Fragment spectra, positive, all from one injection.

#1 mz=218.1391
85.029(10000) C4H5O2+
215.024(2296)
105.033(1359) C7H5O+
197.011(1163)
159.062(737)
84.082(712) C5H10N+
86.033(658)
179.003(652)
132.958(646)
218.141(640) C10H20NO4+ (precursor)
116.108(634) C6H14NO+
144.101(536) C7H14NO2+
Call: The ion is C10H20NO4+. Estimated probability 1.00. Retention time: 0.4 min.

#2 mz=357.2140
129.103(10000) C6H13N2O+
163.076(4978) C10H11O2+
105.035(4607) C7H5O+
240.136(3174) C11H18N3O3+
84.081(1909) C5H10N+
157.084(1569)
222.123(1003) C11H16N3O2+
355.287(900)
130.105(705)
223.107(675)
256.167(626) C12H22N3O3+
84.045(602) C4H6NO+
357.210(596)
246.184(590) C11H24N3O3+
207.057(498)
95.051(462) C6H7O+
Call: The ion is C16H29N4O5+. Estimated probability 0.97. Retention time: 0.7 min.
Structure candidates, most likely first: 0.17 Glu-Lys-Val, CC(C)C(NC(=O)C(CCCCN)NC(=O)C(N)CCC(=O)O)C(=O)O as [M+H-H2O]+; 0.11 CC(C)C(NC(=O)C(CCCCN)NC(=O)C1CCC(=O)N1)C(=O)O as [M+H]+ (in silico); 0.72 none of these

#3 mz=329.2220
155.109(10000) C9H15O2+
149.061(9355) C9H9O2+
175.121(4917)
329.222(4587) C15H29N4O4+ (precursor)
105.035(2445) C7H5O+
158.095(2227)
116.072(2051) C5H10NO2+
137.097(1527) C9H13O+
130.100(1154)
156.113(923)
95.086(908) C7H11+
109.103(806) C8H13+
114.104(748) C5H12N3+
119.085(634) C9H11+
251.179(545) C14H23N2O2+
270.174(545) C14H24NO4+
70.067(515) C4H8N+
153.105(395)
Call: Ion C15H29N4O4+, likely [M+H]+ of C15H28N4O4; structure open. Class: Carboxylic acids and derivatives. Estimated probability 0.97. Retention time: 3.2 min.
Structure candidates for C15H28N4O4 [M+H]+, most likely first: 0.08 CCCCCC(=O)CCC(=O)NC(CCCNC(=N)N)C(=O)O (in silico); 0.03 CC(C)CCC(=O)CCC(=O)NC(CCCNC(=N)N)C(=O)O (in silico); 0.89 none of these

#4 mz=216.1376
172.076(10000) C11H10NO+
216.137(8623) C14H18NO+ (precursor)
187.098(5747)
158.096(3472) C11H12N+
188.105(2404)
144.080(2367) C10H10N+
105.036(2150)
132.081(1974) C9H10N+
95.085(1716) C7H11+
123.080(1711) C8H11O+
186.092(1520) C12H12NO+
130.065(1482) C9H8N+
120.043(1478) C7H6NO+
198.126(1372) C14H16N+
160.111(1093) C11H14N+
197.009(1081)
173.079(987)
159.103(836)
Call: Ion C14H18NO+, likely [M+H]+ of C14H17NO; structure open. Estimated probability 0.91. Retention time: 5.4 min.

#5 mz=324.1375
123.115(10000)
155.030(7480)
277.137(3584)
81.069(3320)
115.038(2598)
215.018(2397)
95.085(1400)
245.068(1381)
197.010(1130)
263.078(885)
279.115(835)
227.057(829) C10H11O6+
101.022(785)
178.996(772) C6H4NaO5+
121.099(747)
124.117(671)
278.142(590)
246.069(565)
Call: Ion C14H23NNaO6+, likely [M+Na]+ of C14H23NO6; structure open. Estimated probability 0.93. Retention time: 5.8 min.

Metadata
Source: Homo sapiens
Mass spectrometer: maXis
Preparation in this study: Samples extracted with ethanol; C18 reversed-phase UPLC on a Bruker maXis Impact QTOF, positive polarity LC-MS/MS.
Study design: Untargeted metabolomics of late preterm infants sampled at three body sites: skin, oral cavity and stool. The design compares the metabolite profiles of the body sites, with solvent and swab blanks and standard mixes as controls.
Clinical group: healthy late preterm infant
Method: C18 RP-UPLC maXis Impact positive mode
Material: oral cavity swab
